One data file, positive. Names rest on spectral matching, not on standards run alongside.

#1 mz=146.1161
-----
84.0439/13.7 <C4H6NO+ (loss of C3H10O)>
84.0807/4.5 <C5H10N+ (loss of C2H6O2)>
85.0276/0.9
87.0429/7.6 <C4H7O2+ (loss of C3H9N)>
88.0377/2.1 <C3H6NO2+ (loss of C4H10)>
88.1057/0.6
101.0572/0.5
101.0723/0.8
102.0538/5.5 <C4H8NO2+ (loss of C3H8)>
102.0905/21.5 <C5H12NO+ (loss of C2H4O)>
113.0757/0.7
128.0210/0.5
128.1055/0.7
130.0483/14.3
130.0858/5.4 <C6H12NO2+ (loss of CH4)>
131.0538/1.0
146.1159/100.0 <C7H16NO2+ precursor>
-----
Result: Ion formula C7H16NO2+; adduct and structure open. Estimated probability 1.00. Observed at 0.3 min.

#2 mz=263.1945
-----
86.0963/24.1 <C5H12N+ (loss of C7H15NO4)>
110.9711/2.1
132.1003/100.0 <C6H14NO2+ (loss of C6H13NO2)>
133.1030/13.7
246.1283/2.4
-----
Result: Ion formula C12H27N2O4+; adduct and structure open. Likely class: Carboxylic acids and derivatives. Estimated probability 1.00. Observed at 0.5 min.

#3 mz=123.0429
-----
94.0713/4.8
95.0481/39.6 <C6H7O+ (loss of CO)>
95.0820/6.1
105.0464/8.0
123.0439/100.0 <C7H7O2+ precursor>
-----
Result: C7H7O2+; most likely C7H6O2 as [M+H]+. No structure assigned. Estimated probability 0.97. Observed at 0.6 min.
Chance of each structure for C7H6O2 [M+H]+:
- 3-Hydroxybenzaldehyde, O=Cc1cccc(O)c1, p=0.16
- 4-hydroxybenzaldehyde, O=Cc1ccc(O)cc1, p=0.12
- 2-Hydroxybenzaldehyde, O=Cc1ccccc1O, p=0.07
- none of these, p=0.65

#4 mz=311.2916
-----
81.0679/9.9 <C6H9+>
83.0843/19.1 <C6H11+>
95.0864/9.4
97.0628/9.8 <C6H9O+>
97.0999/25.2 <C7H13+>
109.1002/11.5 <C8H13+>
111.1183/21.9
116.0724/9.7
121.0991/26.3 <C9H13+ (loss of C11H26O2)>
123.1169/9.0 <C9H15+ (loss of C11H24O2)>
125.0940/7.8 <C8H13O+ (loss of C12H26O)>
129.0665/5.5
129.0918/6.1
135.1159/14.7 <C10H15+ (loss of C10H24O2)>
137.1347/6.2
147.1108/7.2
149.1306/19.9 <C11H17+ (loss of C9H22O2)>
150.1292/6.5
153.1214/5.9
163.1462/14.1 <C12H19+ (loss of C8H20O2)>
165.1641/8.4
177.1638/8.1
181.1574/6.2 <C12H21O+ (loss of C8H18O)>
204.0840/7.8
213.1216/19.9
245.2250/22.2 <C18H29+ (loss of C2H10O2)>
247.2407/52.9 <C18H31+ (loss of C2H8O2)>
248.2415/6.1
250.1268/6.8
263.2341/25.7 <C18H31O+ (loss of C2H8O)>
264.2398/6.9
265.2502/65.2 <C18H33O+ (loss of C2H6O)>
266.2529/6.3
285.2722/8.4
309.2793/8.1
311.2911/100.0 <C20H39O2+ precursor>
-----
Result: Ion formula C20H39O2+; adduct and structure open. Estimated probability 1.00. Observed at 1.5 min.

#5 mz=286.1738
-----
84.0804/16.7 <C5H10N+>
86.0955/30.5 <C5H12N+>
110.0679/8.1
112.0478/6.2
116.0694/10.0 <C5H10NO2+ (loss of C8H14N2O2)>
129.0991/10.7
130.0499/4.6 <C5H8NO3+ (loss of C8H16N2O)>
130.0843/4.6 <C6H12NO2+ (loss of C7H12N2O2)>
136.0595/18.2 <C4H10NO4+ (loss of C9H14N2)>
141.0995/13.5 <C7H13N2O+ (loss of C6H11NO3)>
142.1110/5.5
147.1060/5.6
154.0598/9.8 <C6H8N3O2+ (loss of C7H16O2)>
169.0954/31.1 <C8H13N2O2+ (loss of C5H11NO2)>
169.1355/5.0
171.1076/8.9
171.1448/15.5
175.1155/12.4
185.1676/7.9
199.1409/8.2 <C10H19N2O2+ (loss of C3H5NO2)>
213.0690/4.7
213.1580/19.0 <C11H21N2O2+ (loss of C2H3NO2)>
215.1370/55.1 <C10H19N2O3+ (loss of C3H5NO)>
216.1410/9.8
226.1458/5.7
244.1632/9.7 <C11H22N3O3+ (loss of C2H2O)>
245.1645/6.9
247.1210/4.2
248.1613/6.2
251.1796/4.5
256.1161/5.8
257.2453/21.0
262.1474/4.9
270.1415/6.2 <C12H20N3O4+ (loss of CH4)>
275.2576/5.8
286.1729/100.0 <C13H24N3O4+ precursor>
-----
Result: C13H24N3O4+; most likely C13H23N3O4 as [M+H]+. No structure assigned. Estimated probability 0.95. Observed at 1.7 min.

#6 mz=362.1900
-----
84.0784/5.2 <C5H10N+>
86.0963/79.7 <C5H12N+>
102.0518/10.8
110.0702/6.7 <C5H8N3+>
116.0729/11.4
120.0642/27.1 <C4H10NO3+>
129.0991/7.7
130.0481/6.1 <C5H8NO3+>
130.0847/6.2 <C6H12NO2+>
138.0644/5.2 <C6H8N3O+>
161.1002/5.9
172.0733/6.1 <C11H10NO+ (loss of C4H18N2O6)>
181.0975/5.9
185.0881/15.9
203.1022/5.1 <C8H15N2O4+ (loss of C7H13NO3)>
209.0905/5.7
213.0861/18.2 <C9H13N2O4+ (loss of C6H15NO3)>
215.1360/48.9 <C10H19N2O3+ (loss of C5H9NO4)>
231.0956/45.5 <C9H15N2O5+ (loss of C6H13NO2)>
232.0996/7.3
234.2587/5.3
242.1427/9.7
243.1305/100.0 <C11H19N2O4+ (loss of C4H9NO3)>
244.1330/10.8
244.1627/6.3 <C11H22N3O3+ (loss of C4H6O4)>
245.1350/7.0
249.1024/17.3
251.1361/5.8 <C13H19N2O3+ (loss of C2H9NO4)>
272.1669/6.2
343.1624/7.0
344.1771/31.0 <C15H26N3O6+ (loss of H2O)>
345.1803/14.9
360.1304/6.7
360.1902/13.1
360.6848/6.5
362.1916/72.6 <C15H28N3O7+ precursor>
-----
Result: C15H28N3O7+; most likely C15H27N3O7 as [M+H]+. No structure assigned. Estimated probability 0.96. Observed at 1.7 min.

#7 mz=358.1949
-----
84.0811/3.4 <C5H10N+>
86.0948/10.6 <C5H12N+>
102.0542/4.9 <C4H8NO2+>
114.0907/20.3 <C6H12NO+>
115.0917/3.9
116.0698/20.1 <C5H10NO2+>
117.0713/2.8
129.1014/8.8 <C6H13N2O+>
130.0509/2.9
130.0991/2.7
132.1007/3.4 <C6H14NO2+>
136.0713/3.7 <C3H10N3O3+>
141.1000/2.7
143.1145/4.0
147.0748/6.5 <C5H11N2O3+>
173.0888/3.9 <C7H13N2O3+ (loss of C9H15NO3)>
173.1302/3.9 <C13H17+ (loss of C3H11N3O6)>
180.1022/3.8
187.1061/9.6 <C8H15N2O3+ (loss of C8H13NO3)>
197.1264/3.4 <C10H17N2O2+ (loss of C6H11NO4)>
203.0996/3.1 <C8H15N2O4+ (loss of C8H13NO2)>
207.1111/3.6 <C11H15N2O2+ (loss of C5H13NO4)>
215.1370/7.7 <C10H19N2O3+ (loss of C6H9NO3)>
216.1347/3.1 <C14H18NO+ (loss of C2H10N2O5)>
225.1192/8.4
226.1052/18.9 <C11H16NO4+ (loss of C5H12N2O2)>
227.0981/6.5
231.0968/5.1 <C9H15N2O5+ (loss of C7H13NO)>
243.1323/68.3 <C11H19N2O4+ (loss of C5H9NO2)>
244.1308/6.2 <C15H18NO2+ (loss of CH10N2O4)>
261.1452/3.4
338.1592/3.0
351.6772/3.0
356.1591/4.5
356.1997/8.8
358.1960/100.0 <C16H28N3O6+ precursor>
-----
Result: C16H28N3O6+; most likely C16H27N3O6 as [M+H]+. No structure assigned. Likely class: Carboxylic acids and derivatives. Estimated probability 0.94. Observed at 1.7 min.
Chance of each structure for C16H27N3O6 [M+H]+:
- NCCCCCC(=O)NC(CCC(=O)O)C(=O)N1CCCC1C(=O)O (in silico), p=0.17
- none of these, p=0.83

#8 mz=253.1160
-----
84.0800/10.5 <C5H10N+ (loss of C7H7NO4)>
86.0952/25.8 <C5H12N+ (loss of C7H5NO4)>
88.0378/4.2 <C3H6NO2+ (loss of C9H11NO2)>
104.0527/2.8
110.0712/3.1
116.0672/3.1
120.0797/58.4 <C8H10N+ (loss of C4H7NO4)>
121.0826/3.1
129.1008/5.7 <C6H13N2O+ (loss of C6H4O3)>
130.9619/2.9
131.0508/2.9
134.0431/3.8
136.0753/2.7 <C8H10NO+ (loss of C4H7NO3)>
147.1120/10.2
149.0581/4.0 <C9H9O2+ (loss of C3H8N2O2)>
157.0717/2.6
166.0839/72.7 <C9H12NO2+ (loss of C3H5NO2)>
167.0852/3.7
183.1524/2.5
193.1035/2.3
199.1801/3.7
207.1098/19.2 <C11H15N2O2+ (loss of CH2O2)>
217.0826/2.4
222.1355/2.6
224.1145/2.3
234.1339/2.5
235.1069/7.0 <C12H15N2O3+ (loss of H2O)>
236.1122/4.4
240.1388/4.5
250.1103/2.8
253.1160/100.0 <C12H17N2O4+ precursor>
-----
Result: Level 3: C12H16N2O4 | [M+H]+ | Ser-phe or isomer | NC(CO)C(=O)NC(Cc1ccccc1)C(=O)O. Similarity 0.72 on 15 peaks. Observed at 1.8 min.

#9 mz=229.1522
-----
84.0778/5.9
86.0952/43.8 <C5H12N+ (loss of C6H9NO3)>
98.9750/4.6
112.0715/2.3
116.0689/73.3 <C5H10NO2+ (loss of C6H11NO)>
116.9243/3.4
117.0772/6.7
118.0846/3.4 <C5H12NO2+ (loss of C6H9NO)>
120.0786/2.9
129.0502/2.2
129.1026/7.1
130.0635/3.2 <C9H8N+ (loss of C2H13NO3)>
130.0863/3.7 <C6H12NO2+ (loss of C5H9NO)>
132.0986/5.5
167.0950/1.9
171.1342/2.6
172.0984/2.0
175.1195/3.2 <C11H15N2+ (loss of 3 H2O)>
176.1172/2.2
177.0999/2.0
184.0938/3.9 <C9H14NO3+ (loss of C2H7N)>
185.0916/1.8
185.1664/3.2
188.0792/2.5
192.0677/2.0
198.1606/2.2
206.0506/1.8
209.1238/3.0
210.0747/2.5
211.0672/1.8
212.0881/12.1
214.1057/4.7
219.2743/1.8
226.1480/2.7
229.1533/100.0 <C11H21N2O3+ precursor>
-----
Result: C11H21N2O3+; most likely C11H20N2O3 as [M+H]+. No structure assigned. Likely class: Carboxylic acids and derivatives. Estimated probability 0.94. Observed at 2.0 min.
Chance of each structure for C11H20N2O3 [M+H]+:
- H-Ile-Pro-OH, CCC(C)C(N)C(=O)N1CCCC1C(=O)O, p=0.17
- Leucylproline, CC(C)CC(N)C(=O)N1CCCC1C(=O)O, p=0.14
- none of these, p=0.69

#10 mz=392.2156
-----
86.0950/28.2 <C5H12N+>
104.0512/8.3
110.0710/17.2 <C5H8N3+>
114.0896/9.8 <C6H12NO+>
116.0696/15.1 <C5H10NO2+>
119.0479/5.9 <C8H7O+>
120.0793/31.1 <C8H10N+>
129.1027/16.9
130.0848/15.1 <C6H12NO2+>
136.0743/70.5 <C8H10NO+>
143.1158/9.1 <C7H15N2O+>
147.0444/15.0
147.1096/14.9
155.0912/9.3
156.0745/7.2 <C6H10N3O2+>
165.1060/6.1
173.1277/9.4 <C8H17N2O2+>
186.0857/8.3 <C7H12N3O3+>
187.1023/5.9
197.1268/9.4 <C10H17N2O2+ (loss of C10H13NO3)>
199.1089/5.9 <C14H15O+ (loss of C6H15N3O4)>
213.1577/6.7 <C11H21N2O2+ (loss of C9H9NO3)>
244.1268/10.8 <C10H18N3O4+ (loss of C10H12O)>
246.1770/6.7 <C11H24N3O3+ (loss of C9H6O2)>
249.1592/28.2
258.1462/7.0 <C16H20NO2+ (loss of C4H10N2O3)>
259.0943/6.6 <C15H15O4+ (loss of C5H15N3O)>
260.1249/33.3 <C15H18NO3+ (loss of C5H12N2O2)>
266.1225/7.2
276.1310/13.4 <C14H18N3O3+ (loss of C6H12O2)>
277.1502/51.8 <C15H21N2O3+ (loss of C5H9NO2)>
327.1633/7.2
390.1966/14.4
390.2258/13.2
390.7117/34.7
392.2156/100.0 <C20H30N3O5+ precursor>
-----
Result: C20H30N3O5+; most likely C20H29N3O5 as [M+H]+. No structure assigned. Likely class: Carboxylic acids and derivatives. Estimated probability 0.96. Observed at 2.1 min.

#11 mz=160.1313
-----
86.0956/88.3 <C5H12N+ (loss of C3H6O2)>
87.0950/2.3
107.1201/2.5
114.1272/6.8 <C7H16N+ (loss of CH2O2)>
128.0259/2.4
160.1308/100.0 <C8H18NO2+ precursor>
-----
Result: Ion formula C8H18NO2+; adduct and structure open. Estimated probability 1.00. Observed at 2.2 min.

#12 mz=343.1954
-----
84.0787/9.8 <C5H10N+>
86.0962/75.0 <C5H12N+>
104.0520/8.5
110.0696/8.5 <C5H8N3+>
116.0686/100.0 <C5H10NO2+>
117.0734/8.3
120.0792/43.7 <C8H10N+>
125.0752/8.3
129.1003/32.4 <C6H13N2O+>
130.0656/9.5
147.1110/13.9 <C6H15N2O2+ (loss of C9H12N2O3)>
158.0915/13.1 <C6H12N3O2+ (loss of C9H15NO3)>
169.1312/9.7 <C9H17N2O+ (loss of C6H10N2O4)>
172.1191/11.1
173.1212/11.1
197.1277/13.9 <C10H17N2O2+ (loss of C5H10N2O3)>
197.1620/8.7 <C11H21N2O+ (loss of C4H6N2O4)>
199.1781/48.3 <C11H23N2O+ (loss of C4H4N2O4)>
201.1196/13.9 <C9H17N2O3+ (loss of C6H10N2O2)>
210.1421/10.8 <C7H20N3O4+ (loss of C8H7NO)>
227.1723/95.1 <C12H23N2O2+ (loss of C3H4N2O3)>
228.1761/10.0
229.1544/38.0
230.1568/17.3
239.1389/14.2 <C12H19N2O3+ (loss of C3H8N2O2)>
244.1658/10.3
260.1939/10.0 <C12H26N3O3+ (loss of C3HNO2)>
267.1335/15.2 <C13H19N2O4+ (loss of C2H8N2O)>
273.1408/10.8 <C12H21N2O5+ (loss of C3H6N2)>
309.1417/32.6
326.1674/39.5 <C15H24N3O5+ (loss of NH3)>
327.1715/13.6
330.8718/11.8
341.1421/8.7
341.1638/9.8
343.1942/46.0 <C15H27N4O5+ precursor>
-----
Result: C15H27N4O5+; most likely C15H26N4O5 as [M+H]+. No structure assigned. Estimated probability 0.91. Observed at 2.4 min.

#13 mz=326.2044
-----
84.0794/9.3 <C5H10N+>
86.0947/27.2 <C5H12N+>
96.0647/4.2
116.0701/18.8 <C5H10NO2+>
120.0775/6.5
126.0566/8.1
129.0967/5.9
130.0656/7.3
132.0863/3.9
135.0432/6.5 <C8H7O2+ (loss of C8H21N3O2)>
136.0752/7.5 <C8H10NO+ (loss of C8H18N2O3)>
147.1176/4.8
154.1191/7.4
159.0891/5.5 <C10H11N2+ (loss of C6H17NO4)>
168.1197/4.6
171.1393/5.5
183.1476/6.2 <C10H19N2O+ (loss of C6H9NO3)>
191.1886/4.4
195.1151/10.1 <C15H15+ (loss of CH13N3O4)>
196.0723/4.4
208.0597/76.2
209.0641/6.4
213.1209/14.6 <C10H17N2O3+ (loss of C6H11NO)>
213.1585/15.2 <C11H21N2O2+ (loss of C5H7NO2)>
218.0624/4.1
219.1441/5.3
229.1508/95.7 <C11H21N2O3+ (loss of C5H7NO)>
230.1558/13.3
232.7867/4.1
247.1453/4.4
263.2368/6.5
281.1534/5.0
291.0411/4.4
291.1947/5.0
311.1964/22.8
326.2049/100.0 <C16H28N3O4+ precursor>
-----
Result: C16H28N3O4+; most likely C16H27N3O4 as [M+H]+. No structure assigned. Likely class: Polypeptides. Estimated probability 0.96. Observed at 2.5 min.
Chance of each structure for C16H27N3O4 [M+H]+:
- Pro-Pro-Ile, CCC(C)C(NC(=O)C1CCCN1C(=O)C1CCCN1)C(=O)O, p=0.16
- Pro-Pro-Leu, CC(C)CC(NC(=O)C1CCCN1C(=O)C1CCCN1)C(=O)O, p=0.03
- none of these, p=0.81

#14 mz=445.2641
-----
84.0424/6.8
84.0804/11.4 <C5H10N+>
86.0958/64.4 <C5H12N+>
104.0513/7.5
116.0685/35.4 <C5H10NO2+>
120.0796/17.3 <C8H10N+>
129.1016/8.6 <C6H13N2O+>
132.1006/11.4 <C6H14NO2+>
136.0743/28.2 <C8H10NO+>
155.0798/8.7 <C7H11N2O2+>
171.1122/9.2 <C8H15N2O2+>
171.1518/9.6
173.0854/7.2
173.1285/6.7 <C8H17N2O2+>
197.1286/13.3 <C10H17N2O2+>
201.1245/10.6 <C14H17O+>
203.1389/38.3 <C9H19N2O3+>
215.1361/38.3 <C10H19N2O3+>
217.1393/7.1
219.1314/13.7 <C9H19N2O4+>
227.1769/8.1 <C17H23+>
229.1537/18.8 <C11H21N2O3+>
231.1703/7.1
243.1306/48.2 <C11H19N2O4+>
278.1101/6.7
279.0948/7.5
314.1756/11.2
328.1851/7.1 <C15H26N3O5+ (loss of C5H11NO2)>
356.2176/12.3
427.2492/8.9 <C20H35N4O6+ (loss of H2O)>
442.2882/14.0
442.7889/6.8
443.2234/14.2
443.2582/26.7
443.7605/7.8
445.2642/100.0 <C20H37N4O7+ precursor>
-----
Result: C20H37N4O7+; most likely C20H36N4O7 as [M+H]+. No structure assigned. Estimated probability 0.91. Observed at 2.6 min.

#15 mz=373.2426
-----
86.0957/100.0 <C5H12N+>
87.1018/12.4
102.0548/11.6 <C4H8NO2+>
116.0674/27.4
120.0789/19.7 <C8H10N+>
129.1010/33.2 <C6H13N2O+>
131.0473/10.3 <C9H7O+>
131.1150/15.8
132.0990/49.5
136.0717/10.9
143.1186/9.9
158.0852/16.1
181.0948/12.9 <C9H13N2O2+ (loss of C8H20N2O3)>
196.1440/10.9
197.1266/33.0 <C10H17N2O2+ (loss of C7H16N2O3)>
201.1174/16.1
211.1051/10.9 <C10H15N2O3+ (loss of C7H18N2O2)>
214.1509/31.7 <C10H20N3O2+ (loss of C7H13NO3)>
215.1346/22.3
225.1193/22.3
227.1699/12.0
237.1355/10.1
242.1494/89.5
243.1317/55.7 <C11H19N2O4+ (loss of C6H14N2O)>
244.1434/27.4 <C14H18N3O+ (loss of C3H15NO4)>
245.1817/25.3 <C12H25N2O3+ (loss of C5H8N2O2)>
255.1722/14.3
260.1508/23.1
261.1579/24.8 <C15H21N2O2+ (loss of C2H12N2O3)>
349.1232/10.1
351.0838/10.3
355.2326/32.3 <C17H31N4O4+ (loss of H2O)>
356.2258/12.4
371.1716/17.1
371.2342/12.6
373.2448/94.4 <C17H33N4O5+ precursor>
-----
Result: C17H33N4O5+; most likely C17H32N4O5 as [M+H]+. No structure assigned. Estimated probability 0.94. Observed at 2.6 min.

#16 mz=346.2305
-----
84.0789/6.0 <C5H10N+>
86.0956/100.0 <C5H12N+>
87.0970/8.6
116.0684/18.1 <C5H10NO2+>
120.0808/13.6 <C8H10N+>
125.1052/7.6 <C7H13N2+>
129.1003/6.4 <C6H13N2O+>
129.9962/6.8
130.0681/6.9
132.1001/11.4 <C6H14NO2+>
142.1202/6.4 <C8H16NO+>
159.0720/7.0
173.1235/5.8
173.9142/5.6
179.0521/7.0
187.1397/32.2
199.1777/51.1 <C11H23N2O+ (loss of C5H9NO4)>
200.1838/13.5
202.0533/5.2
202.1047/6.2 <C9H16NO4+ (loss of C7H16N2O)>
213.1162/9.0
215.1380/37.6 <C10H19N2O3+ (loss of C6H13NO2)>
224.0898/6.5
227.1724/76.7 <C12H23N2O2+ (loss of C4H9NO3)>
228.1473/7.9 <C14H18N3+ (loss of C2H14O5)>
231.1698/15.2 <C11H23N2O3+ (loss of C5H9NO2)>
233.1494/34.7
245.1205/7.2
253.1004/6.2
268.1584/6.2
326.1282/5.4
328.2180/6.5 <C16H30N3O4+ (loss of H2O)>
344.1404/7.4
344.2169/6.9
344.2512/27.7
346.2319/26.4 <C16H32N3O5+ precursor>
-----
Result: C16H32N3O5+; most likely C16H31N3O5 as [M+H]+. No structure assigned. Estimated probability 0.93. Observed at 2.7 min.

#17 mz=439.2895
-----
86.0957/34.3 <C5H12N+>
110.0568/3.3
110.0748/3.9
116.0459/3.5
116.0693/52.2 <C5H10NO2+>
120.0823/3.9
159.0888/3.0 <C10H11N2+>
182.1143/3.0
183.1471/38.2 <C10H19N2O+>
184.1513/6.7
200.1260/45.9 <C10H18NO3+>
201.1315/4.2
211.0993/3.1
211.1416/61.9 <C11H19N2O2+>
212.1441/8.7
215.1358/42.8 <C10H19N2O3+>
228.1214/41.6 <C11H18NO4+>
229.1537/28.6 <C11H21N2O3+>
241.1072/3.4 <C13H13N4O+ (loss of C9H26O4)>
264.0986/5.2
289.1190/3.0
296.2306/5.3 <C16H30N3O2+ (loss of C6H9NO3)>
324.2265/38.6 <C17H30N3O3+ (loss of C5H9NO2)>
325.1896/3.1 <C20H25N2O2+ (loss of C2H14N2O3)>
325.2245/4.7 <C21H29N2O+ (loss of CH10N2O4)>
326.2017/17.8 <C16H28N3O4+ (loss of C6H11NO)>
327.1890/71.4
328.1897/9.6
328.2250/3.5 <C21H30NO2+ (loss of CH9N3O3)>
337.8376/3.3
365.2181/4.1 <C18H29N4O4+ (loss of C4H10O)>
369.2320/3.2 <C19H33N2O5+ (loss of C3H6N2)>
382.1817/3.1
428.7235/3.5
437.2574/4.9
439.2908/100.0 <C22H39N4O5+ precursor>
-----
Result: C22H39N4O5+; most likely C22H38N4O5 as [M+H]+. No structure assigned. Likely class: Polypeptides. Estimated probability 0.94. Observed at 3.3 min.

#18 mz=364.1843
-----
82.0652/5.0 <C5H8N+>
110.0581/12.5 <C6H8NO+>
114.0544/7.2 <C5H8NO2+>
116.0686/5.1 <C5H10NO2+>
125.0661/3.7
126.0835/2.7
128.0715/5.9
133.1045/2.7
179.1173/6.1 <C10H15N2O+ (loss of C8H11NO4)>
183.0738/6.8 <C8H11N2O3+ (loss of C10H15NO2)>
193.1301/17.4 <C11H17N2O+ (loss of C7H9NO4)>
207.1102/6.0 <C11H15N2O2+ (loss of C7H11NO3)>
208.1172/4.3 <C8H18NO5+ (loss of C10H8N2)>
211.0677/5.0 <C9H11N2O4+ (loss of C9H15NO)>
211.1401/2.8
212.1210/5.9 <C6H18N3O5+ (loss of C12H8)>
221.1272/6.2 <C12H17N2O2+ (loss of C6H9NO3)>
222.1285/2.9
223.1098/3.2
223.1374/7.4
237.0773/3.2
239.1377/17.6 <C12H19N2O3+ (loss of C6H7NO2)>
244.1649/3.7
249.1179/5.9
251.0922/3.4
251.1340/3.4
291.1875/3.9
292.2000/12.2 <C16H26N3O2+ (loss of C2O3)>
308.1949/3.6 <C16H26N3O3+ (loss of C2O2)>
309.2130/6.7
320.1922/10.8 <C17H26N3O3+ (loss of CO2)>
336.1408/3.1
336.1901/84.6 <C17H26N3O4+ (loss of CO)>
337.1946/21.8
362.1257/2.9
364.1857/100.0 <C18H26N3O5+ precursor>
-----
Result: Ion formula C18H26N3O5+; adduct and structure open. Estimated probability 0.92. Observed at 3.5 min.

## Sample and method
Organism: Mus musculus
Mass spectrometer: maXis
Preparation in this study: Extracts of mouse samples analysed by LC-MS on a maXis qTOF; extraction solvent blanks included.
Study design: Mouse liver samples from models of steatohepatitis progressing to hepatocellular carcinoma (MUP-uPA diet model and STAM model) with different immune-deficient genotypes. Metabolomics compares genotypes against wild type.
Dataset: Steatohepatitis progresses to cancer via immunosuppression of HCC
